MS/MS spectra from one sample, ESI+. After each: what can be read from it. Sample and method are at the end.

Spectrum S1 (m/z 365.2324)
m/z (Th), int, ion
365.232, 100, precursor
311.200, 72, C21H27O2+
329.211, 48, C21H29O3+
347.223, 35, C21H31O4+
159.117, 25, C12H15+
105.070, 20, C8H9+
145.101, 19, C11H13+
81.070, 19, C6H9+
95.086, 17, C7H11+
131.086, 17, C10H11+
107.086, 16, C8H11+
283.205, 16, 
93.070, 15, C7H9+
143.086, 15, C11H11+
183.117, 14, C14H15+
119.086, 14, C9H11+
133.101, 13, C10H13+
293.188, 13, 
265.195, 13, C20H25+
147.117, 13, C11H15+
157.101, 13, C12H13+
135.116, 12, C10H15+
185.133, 12, C14H17+
312.204, 11, 
169.101, 10, C13H13+
239.179, 10, C18H23+
209.132, 10, 
123.081, 10, C8H11O+
Annotation: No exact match. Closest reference: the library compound, CC(CCC(=O)O)C1CCC2C3C(=O)C(O)C4CC(O)CCC4(C)C3CCC12C ([M+H]+ 407.2792), shifted by -42.0470 (-C3H6). Ion C21H33O5+, neutral C21H32O5. The link is tentative. RT = 2.7 min

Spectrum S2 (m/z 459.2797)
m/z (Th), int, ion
89.060, 100, C4H9O2+ from *CCOCCO
133.086, 46, C6H13O3+ from *CCOCCOCCO
177.112, 13, C8H17O4+ from *CCOCCOCCOCCO
87.044, 8, C4H7O2+
107.070, 6, C4H11O3+ from *OCCOCCO
231.237, 5, 
137.855, 5, 
121.102, 4, C9H13+
Annotation: C20H42O11, seen as [M+H]+; assigned to decaethylene glycol, OCCOCCOCCOCCOCCOCCOCCOCCOCCOCCO. Class: Organooxygen compounds. Confidence 0.91. RT = 2.8 min.
Possible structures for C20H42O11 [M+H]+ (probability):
0.91 decaethylene glycol, OCCOCCOCCOCCOCCOCCOCCOCCOCCOCCO
0.09 other

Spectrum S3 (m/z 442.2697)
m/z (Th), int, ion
206.117, 100, C12H16NO2+
442.271, 61, precursor
72.081, 50, C4H10N+
107.050, 16, C7H7O+
205.134, 16, C12H17N2O+
207.120, 8, 
277.190, 7, 
276.206, 6, C16H26N3O+
220.133, 6, C13H18NO2+
149.060, 5, C9H9O2+
81.070, 4, C6H9+
115.848, 4, 
Annotation: C25H36N3O4+; most likely C25H35N3O4 as [M+H]+. No structure assigned. Class: Phenols. Confidence 0.95. RT = 2.8 min.
Possible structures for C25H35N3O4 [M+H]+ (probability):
0.17 NCCCCN(CCCNC(=O)CCc1ccc(O)cc1)C(=O)CCc1ccc(O)cc1 (in silico)
0.03 O=C(CCc1ccc(O)cc1)NCCCCNCCCNC(=O)CCc1ccc(O)cc1 (in silico)
0.80 other

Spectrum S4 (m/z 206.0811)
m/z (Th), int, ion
160.076, 100, C10H10NO+
188.070, 99, C11H10NO2+
206.081, 94, precursor
118.065, 74, C8H8N+ from *c1c[nH]c2ccccc12
130.065, 53, C9H8N+ indolylmethyl (quinolinium)
146.060, 51, C9H8NO+
170.060, 39, C11H8NO+
132.081, 17, C9H10N+ from *Cc1c[nH]c2ccccc12
144.081, 12, C10H10N+
189.074, 8, 
161.079, 5, 
131.074, 4, 
147.080, 4, 
142.065, 4, C10H8N+
119.068, 4, 
145.065, 3, 
147.116, 3, 
81.070, 3, 
145.102, 3, 
84.095, 3, 
61.082, 2, 
Annotation: C11H11NO3, seen as [M+H]+. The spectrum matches Indolelactic acid, O=C(O)C(O)Cc1c[nH]c2ccccc12 (MSI level 2). Belongs to Organoheterocyclic compounds > Indoles and derivatives. RT = 2.8 min

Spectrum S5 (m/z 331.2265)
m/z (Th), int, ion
331.227, 100, precursor
105.070, 32, C8H9+
313.216, 28, C21H29O2+
147.116, 21, C11H15+
295.205, 21, C21H27O+
249.163, 18, C19H21+
145.101, 17, C11H13+
133.101, 15, C10H13+
81.070, 15, C6H9+
157.101, 14, C12H13+
107.086, 13, C8H11+
313.179, 13, 
175.111, 12, C12H15O+
131.085, 11, C10H11+
95.086, 11, C7H11+
119.086, 11, C9H11+
295.169, 10, 
171.117, 9, C13H15+
159.117, 8, C12H15+
163.112, 8, C11H15O+
93.070, 8, C7H9+
211.148, 8, C16H19+
267.173, 8, 
253.196, 7, C19H25+
277.196, 7, C21H25+
121.101, 7, C9H13+
185.132, 7, C14H17+
287.165, 7, C18H23O3+
Annotation: The ion is C21H31O3+. Confidence 0.99. RT = 2.8 min.
Possible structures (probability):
0.08 16,17-Epoxypregnenolone, CC(=O)C12OC1CC1C3CC=C4CC(O)CCC4(C)C3CCC12C as [M+H]+
0.07 CC(=O)C1(O)CCC2C3CCC4CC(O)CCC4(C)C3C(=O)CC21C as [M+H-H2O]+
0.03 7-Ketopregnenolone, CC(=O)C1CCC2C3C(=O)C=C4CC(O)CCC4(C)C3CCC12C as [M+H]+
0.82 other

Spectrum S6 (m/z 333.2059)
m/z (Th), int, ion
315.195, 100, C20H27O3+
333.206, 64, precursor
95.086, 33, C7H11+
297.184, 26, C20H25O2+
269.189, 25, 
251.179, 24, C19H23+
105.070, 22, C8H9+
195.102, 18, C11H15O3+
157.101, 16, C12H13+
121.101, 14, C9H13+
133.101, 14, C10H13+
81.071, 13, C6H9+
131.086, 13, C10H11+
316.198, 13, 
147.117, 11, C11H15+
175.111, 11, C12H15O+
211.147, 11, C16H19+
149.096, 9, C10H13O+
171.117, 9, C13H15+
159.117, 9, C12H15+
107.086, 9, C8H11+
145.101, 9, C11H13+
271.169, 8, C18H23O2+
93.070, 8, C7H9+
315.160, 7, 
289.180, 7, C18H25O3+
119.086, 7, C9H11+
315.232, 7, 
Annotation: C20H29O4+; most likely C20H28O4 as [M+H]+. No structure assigned. Confidence 0.82. RT = 2.9 min

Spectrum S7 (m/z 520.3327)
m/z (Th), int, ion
89.060, 100, C4H9O2+ from *CCOCCO
133.086, 59, C6H13O3+ from *CCOCCOCCO
177.112, 20, C8H17O4+ from *CCOCCOCCOCCO
87.045, 8, C4H7O2+
415.251, 5, 
90.064, 5, 
291.751, 5, 
80.078, 4, 
154.897, 4, 
59.948, 4, 
Annotation: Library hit: undecaethylene glycol; C22H46O12; [M+NH4]+; C(COCCO)OCCOCCOCCOCCOCCOCCOCCOCCOCCO. Belongs to Organic oxygen compounds > Organooxygen compounds. RT = 2.9 min

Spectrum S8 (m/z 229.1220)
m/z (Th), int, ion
135.044, 100, C8H7O2+
229.122, 83, precursor
149.060, 43, C9H9O2+
143.085, 27, C11H11+
173.059, 14, C11H9O2+
105.070, 13, C8H9+
107.086, 12, C8H11+
187.075, 11, C12H11O2+
129.070, 11, C10H9+
91.055, 10, C7H7+
157.101, 7, C12H13+
107.049, 6, C7H7O+
136.047, 6, 
128.062, 5, 
93.070, 5, C7H9+
211.111, 5, 
131.049, 4, C9H7O+
183.116, 4, C14H15+
161.060, 4, 
185.133, 3, 
131.085, 3, 
69.071, 3, 
81.070, 3, 
117.070, 2, 
142.077, 2, 
157.066, 2, 
194.118, 2, 
130.954, 2, 
Annotation: The ion is C15H17O2+. Confidence 0.99. RT = 3.0 min

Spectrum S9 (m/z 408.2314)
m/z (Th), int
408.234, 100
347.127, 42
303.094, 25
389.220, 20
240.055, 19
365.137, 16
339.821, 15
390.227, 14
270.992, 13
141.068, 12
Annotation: Not annotated. RT = 3.0 min

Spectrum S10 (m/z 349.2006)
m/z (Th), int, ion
331.190, 100, C20H27O4+
147.117, 92, C11H15+
349.200, 78, precursor
105.070, 44, C8H9+
313.179, 41, C20H25O3+
267.174, 36, C19H23O+
249.163, 28, 
319.190, 26, C19H27O4+
107.086, 26, C8H11+
145.101, 24, C11H13+
301.180, 23, C19H25O3+
159.117, 21, C12H15+
295.169, 20, C20H23O2+
119.086, 20, C9H11+
131.086, 20, C10H11+
95.086, 18, C7H11+
143.086, 17, C11H11+
81.070, 16, C6H9+
93.070, 16, C7H9+
133.101, 15, C10H13+
157.101, 15, C12H13+
285.185, 13, C19H25O2+
225.164, 13, C17H21+
331.226, 13, 
313.215, 13, 
295.205, 12, 
269.153, 12, C18H21O2+
271.169, 12, C18H23O2+
Annotation: C20H29O5+; most likely C20H28O5 as [M+H]+. No structure assigned. Confidence 0.86. RT = 3.0 min

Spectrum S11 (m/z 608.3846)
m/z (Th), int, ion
89.060, 100, C4H9O2+ from *CCOCCO
133.086, 58, C6H13O3+ from *CCOCCOCCO
177.112, 17, C8H17O4+ from *CCOCCOCCOCCO
87.045, 11, C4H7O2+
140.069, 10, 
406.957, 8, 
111.878, 8, 
519.364, 8, 
263.242, 7, 
278.079, 7, 
144.012, 6, 
Annotation: C26H54O14, seen as [M+NH4]+; assigned to HO-PEG13-OH, OCCOCCOCCOCCOCCOCCOCCOCCOCCOCCOCCOCCOCCO. Class: Organooxygen compounds. Confidence 0.94. RT = 3.1 min.
Possible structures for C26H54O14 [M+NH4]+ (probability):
0.94 HO-PEG13-OH, OCCOCCOCCOCCOCCOCCOCCOCCOCCOCCOCCOCCOCCO
0.06 other

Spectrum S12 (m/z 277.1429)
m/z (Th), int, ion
163.075, 100, C10H11O2+
135.080, 23, C9H11O+
181.086, 21, C10H13O3+
277.143, 18, precursor
107.086, 12, C8H11+
259.133, 11, C16H19O3+
231.139, 10, C15H19O2+
213.128, 7, C15H17O+
232.870, 7, 
233.740, 7, 
58.927, 6, 
56.966, 5, 
Annotation: The ion is C16H21O4+. Confidence 1.00. RT = 3.1 min.
Possible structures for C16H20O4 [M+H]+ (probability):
0.15 CC1=C(C)C(=O)C(CCC2(C)CCC(=O)O2)=C(C)C1=O
0.09 CC(=CCC1=C(C)C(=O)C(C)=C(C)C1=O)CCC(=O)O
0.76 other

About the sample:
Organism: Rattus norvegicus
Mass spectrometer: Q Exactive
Sample: time: time point 3; strain: Sprague Dawley; sleep: sleep deprivation; material: feces; extract: methanol-water methanol-water (1:1); method: C18 reverse phase, positive mode, Q Exactive; latitude and longitude as deposited: 42.06 N, 87.67 W; treatment: control diet
Dataset: ONR Primary - Stool and Plasma
Repository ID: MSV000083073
